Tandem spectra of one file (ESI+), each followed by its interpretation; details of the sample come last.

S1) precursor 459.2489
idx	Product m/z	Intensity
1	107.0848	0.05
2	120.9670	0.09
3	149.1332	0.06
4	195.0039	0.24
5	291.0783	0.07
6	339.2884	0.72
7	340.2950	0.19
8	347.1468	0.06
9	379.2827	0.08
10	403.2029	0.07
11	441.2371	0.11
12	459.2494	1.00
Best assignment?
Tentative: LPA 18:1 (C21H41O7P, [M+Na]+). Retention time: 454 s.

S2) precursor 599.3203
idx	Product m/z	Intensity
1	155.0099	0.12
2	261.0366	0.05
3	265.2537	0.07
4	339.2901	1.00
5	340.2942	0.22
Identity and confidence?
Ion C27H52O12P+, likely [M+H]+ of C27H51O12P; structure open. Class: Glycerophospholipids. Confidence 0.99. Retention time: 415 s.

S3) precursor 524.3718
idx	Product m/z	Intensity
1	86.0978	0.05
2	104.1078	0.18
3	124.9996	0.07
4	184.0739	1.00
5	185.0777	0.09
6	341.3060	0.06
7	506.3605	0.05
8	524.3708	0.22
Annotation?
lysophosphatidylcholine; LPC 18:0; C26H54NO7P; [M+H]+. Retention time: 459 s.

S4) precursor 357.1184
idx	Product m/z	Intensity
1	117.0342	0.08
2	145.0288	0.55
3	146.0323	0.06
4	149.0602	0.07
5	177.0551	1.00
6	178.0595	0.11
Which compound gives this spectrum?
Ion C16H21O9+, likely [M+H]+ of C16H20O9; structure open. Confidence 0.99. Retention time: 196 s.
Possible structures for C16H20O9 [M+H]+ (probability): Feruloyl Hexoside, COc1cc(C=CC(=O)OC2OC(CO)C(O)C(O)C2O)ccc1O, p=20%; HY-N2723, COc1cc(C=CC(=O)OCC2OC(O)C(O)C(O)C2O)ccc1O, p=8%; not listed, p=72%

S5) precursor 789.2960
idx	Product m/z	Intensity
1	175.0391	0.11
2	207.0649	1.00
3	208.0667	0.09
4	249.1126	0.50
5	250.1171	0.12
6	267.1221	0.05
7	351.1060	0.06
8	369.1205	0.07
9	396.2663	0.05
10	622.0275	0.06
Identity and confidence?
Ion C39H49O17+, likely [M+H]+ of C39H48O17; structure open. Confidence 0.99. Retention time: 280 s.
Possible structures for C39H48O17 [M+H]+ (probability): COc1cc(C=CC(=O)OCC2OC(OCC3C(CO)Cc4cc(OC)c(O)c(OC)c4C3c3cc(OC)c(O)c(OC)c3)C(O)C(O)C2O)cc(OC)c1O, p=48%; COc1cc(C=CC(=O)OCC2OC(OCC3C(Cc4cc(OC)c(O)c(OC)c4)COC3c3cc(OC)c(O)c(OC)c3)C(O)C(O)C2O)cc(OC)c1O, p=6%; COc1cc(C=CC(=O)OCC2OC(OCC3C(OC)Cc4cc(OC)c(O)c(OC)c4C3c3cc(OC)c(O)c(OC)c3)C(O)C(O)C2O)cc(OC)c1O, p=6%; not listed, p=40%

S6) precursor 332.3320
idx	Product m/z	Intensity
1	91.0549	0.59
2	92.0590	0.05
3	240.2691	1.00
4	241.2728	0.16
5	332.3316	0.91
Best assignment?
Benzyl-dimethyl-tetradecylammonium, CCCCCCCCCCCCCC[N+](C)(C)Cc1ccccc1 or a close isomer (C23H42N, [M]+). Class: Benzene and substituted derivatives. Confidence 0.97. Retention time: 453 s.
Possible structures for C23H42N [M]+ (probability): Benzyl-dimethyl-tetradecylammonium, CCCCCCCCCCCCCC[N+](C)(C)Cc1ccccc1, p=97%; not listed, p=3%

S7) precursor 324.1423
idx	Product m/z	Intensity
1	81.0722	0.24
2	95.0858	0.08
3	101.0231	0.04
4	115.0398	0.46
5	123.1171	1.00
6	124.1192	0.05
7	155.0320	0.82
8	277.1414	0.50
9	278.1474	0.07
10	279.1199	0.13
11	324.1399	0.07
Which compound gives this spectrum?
Ion C14H23NNaO6+, likely [M+Na]+ of C14H23NO6; structure open. Confidence 0.96. Retention time: 378 s.

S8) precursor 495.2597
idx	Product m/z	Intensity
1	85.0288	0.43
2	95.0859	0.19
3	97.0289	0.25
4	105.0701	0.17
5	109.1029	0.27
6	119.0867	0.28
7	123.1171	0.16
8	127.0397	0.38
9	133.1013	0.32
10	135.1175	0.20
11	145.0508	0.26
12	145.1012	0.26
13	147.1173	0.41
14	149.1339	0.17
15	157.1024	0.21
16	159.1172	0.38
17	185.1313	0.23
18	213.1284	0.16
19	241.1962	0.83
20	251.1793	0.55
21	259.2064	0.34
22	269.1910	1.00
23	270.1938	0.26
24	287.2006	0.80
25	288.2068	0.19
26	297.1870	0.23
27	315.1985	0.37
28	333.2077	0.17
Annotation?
Composition C26H39O9+; not identified further. Confidence 0.90. Retention time: 259 s.

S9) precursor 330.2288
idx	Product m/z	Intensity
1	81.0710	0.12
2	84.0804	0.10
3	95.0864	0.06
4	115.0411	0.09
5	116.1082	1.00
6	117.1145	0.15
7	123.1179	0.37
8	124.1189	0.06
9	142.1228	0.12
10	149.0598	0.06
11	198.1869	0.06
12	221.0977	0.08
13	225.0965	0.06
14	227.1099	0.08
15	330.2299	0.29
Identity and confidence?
Ion C17H32NO5+, likely [M+H]+ of C17H31NO5; structure open. Confidence 0.94. Retention time: 199 s.
Possible structures for C17H31NO5 [M+H]+ (probability): COCCN1C(C)(C)CC(OC(=O)CCCC(=O)O)CC1(C)C (in silico), p=9%; COCCN1C(C)(C)CC(OC(=O)CCC(=O)OC)CC1(C)C (in silico), p=6%; not listed, p=85%

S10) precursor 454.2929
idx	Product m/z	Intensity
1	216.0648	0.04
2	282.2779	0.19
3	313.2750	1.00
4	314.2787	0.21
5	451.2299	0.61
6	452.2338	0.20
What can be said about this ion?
Level 3: LPE 16:0 | C21H44NO7P | [M+H]+. Retention time: 418 s.

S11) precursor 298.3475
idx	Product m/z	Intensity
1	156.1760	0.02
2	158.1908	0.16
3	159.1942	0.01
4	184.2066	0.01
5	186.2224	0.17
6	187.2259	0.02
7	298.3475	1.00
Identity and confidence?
Composition C20H44N+; not identified further. Confidence 1.00. Retention time: 440 s.

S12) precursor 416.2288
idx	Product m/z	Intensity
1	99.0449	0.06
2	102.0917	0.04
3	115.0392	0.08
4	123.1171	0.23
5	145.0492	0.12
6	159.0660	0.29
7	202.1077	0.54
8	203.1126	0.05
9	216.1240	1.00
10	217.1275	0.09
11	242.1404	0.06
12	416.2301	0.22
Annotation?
Ion C20H34NO8+, likely [M+H]+ of C20H33NO8; structure open. Confidence 0.98. Retention time: 203 s.
Possible structures for C20H33NO8 [M+H]+ (probability): COC(=O)CCC(=O)OCCN1C(C)(C)CC(OC(=O)CCC(=O)O)CC1(C)C (in silico), p=17%; not listed, p=83%

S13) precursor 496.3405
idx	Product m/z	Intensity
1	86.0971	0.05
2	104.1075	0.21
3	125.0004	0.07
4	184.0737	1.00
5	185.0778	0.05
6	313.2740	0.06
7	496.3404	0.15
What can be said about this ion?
LPC 16:0, C24H50NO7P, [M+H]+; lysophosphatidylcholine by its class-specific fragments. Branching and the place of the chain on the backbone are not determined. Retention time: 422 s.

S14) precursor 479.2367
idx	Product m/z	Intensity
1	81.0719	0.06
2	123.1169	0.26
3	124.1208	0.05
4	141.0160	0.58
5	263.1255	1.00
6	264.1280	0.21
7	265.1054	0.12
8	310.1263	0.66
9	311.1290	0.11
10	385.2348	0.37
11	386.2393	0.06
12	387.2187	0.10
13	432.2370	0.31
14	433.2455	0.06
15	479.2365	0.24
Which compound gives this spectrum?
Ion C22H36N2NaO8+, likely [M+Na]+ of C22H36N2O8; structure open. Confidence 0.92. Retention time: 469 s.

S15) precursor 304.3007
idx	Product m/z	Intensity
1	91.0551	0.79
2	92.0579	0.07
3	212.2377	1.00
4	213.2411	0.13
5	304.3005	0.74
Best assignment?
Benzododecinium, CCCCCCCCCCCC[N+](C)(C)Cc1ccccc1 or a close isomer (C21H38N, [M]+). Confidence 0.97. Retention time: 414 s.
Possible structures for C21H38N [M]+ (probability): Benzododecinium, CCCCCCCCCCCC[N+](C)(C)Cc1ccccc1, p=97%; not listed, p=3%

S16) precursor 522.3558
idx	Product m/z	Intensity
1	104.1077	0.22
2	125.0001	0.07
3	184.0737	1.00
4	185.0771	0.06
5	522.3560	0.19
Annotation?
LPC 18:1, C26H52NO7P, [M+H]+; lysophosphatidylcholine by its class-specific fragments. Retention time: 432 s.

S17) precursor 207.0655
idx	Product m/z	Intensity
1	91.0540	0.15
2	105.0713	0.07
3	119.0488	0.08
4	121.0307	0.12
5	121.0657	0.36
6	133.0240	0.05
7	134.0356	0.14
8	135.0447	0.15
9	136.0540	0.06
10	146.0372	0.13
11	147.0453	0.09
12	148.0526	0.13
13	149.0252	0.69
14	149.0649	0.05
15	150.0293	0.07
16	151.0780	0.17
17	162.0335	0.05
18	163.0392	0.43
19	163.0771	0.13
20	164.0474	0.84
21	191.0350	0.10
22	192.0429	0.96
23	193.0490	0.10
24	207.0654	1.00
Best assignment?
[M+H]+, C11H10O4, COc1cc(OC)c2ccc(=O)oc2c1, Citropten [level 2]. Retention time: 304 s.

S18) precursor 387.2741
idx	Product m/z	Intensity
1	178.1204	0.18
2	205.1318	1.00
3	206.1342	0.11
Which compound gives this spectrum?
Composition C20H36N4NaO2+; not identified further. Confidence 0.98. Retention time: 245 s.

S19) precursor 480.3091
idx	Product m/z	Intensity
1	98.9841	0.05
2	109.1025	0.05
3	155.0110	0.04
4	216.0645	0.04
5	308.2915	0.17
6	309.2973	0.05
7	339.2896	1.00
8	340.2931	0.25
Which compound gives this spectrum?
lysophosphatidylethanolamine; LPE 18:1; C23H46NO7P; [M+H]+. The chain is known only by its carbons and double bonds. Retention time: 428 s.

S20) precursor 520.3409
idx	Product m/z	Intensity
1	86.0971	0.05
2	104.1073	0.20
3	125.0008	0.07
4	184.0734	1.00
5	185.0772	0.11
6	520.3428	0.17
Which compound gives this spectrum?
Lipid: LPC 18:2 (C26H50NO7P, [M+H]+). Retention time: 409 s.

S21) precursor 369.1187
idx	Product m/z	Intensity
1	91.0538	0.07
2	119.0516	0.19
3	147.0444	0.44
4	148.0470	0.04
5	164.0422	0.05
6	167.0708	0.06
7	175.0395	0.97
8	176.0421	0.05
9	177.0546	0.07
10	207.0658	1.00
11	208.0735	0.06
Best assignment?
Composition C17H21O9+; not identified further. Confidence 1.00. Retention time: 201 s.

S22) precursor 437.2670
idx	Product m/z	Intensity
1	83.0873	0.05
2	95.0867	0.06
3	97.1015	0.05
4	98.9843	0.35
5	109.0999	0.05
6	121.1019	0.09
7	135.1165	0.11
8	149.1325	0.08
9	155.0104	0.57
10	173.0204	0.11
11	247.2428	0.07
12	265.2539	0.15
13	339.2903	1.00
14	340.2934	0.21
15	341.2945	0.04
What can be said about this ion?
Lipid LPA 18:1 (C21H41O7P, [M+H]+), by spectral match. Retention time: 453 s.

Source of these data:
Source given for the study: food fermentation metagenome
Mass spectrometer: maXis
Preparation in this study: Standard ethanol extraction; C18 reversed-phase UHPLC; Bruker maXis Impact QTOF, positive mode data-dependent MS/MS.
Sample: extract: ethanol; method: C18 UHPLC, positive mode, maXis Impact; material: vanilla almond-pressed juicery; beverage type: plant
Data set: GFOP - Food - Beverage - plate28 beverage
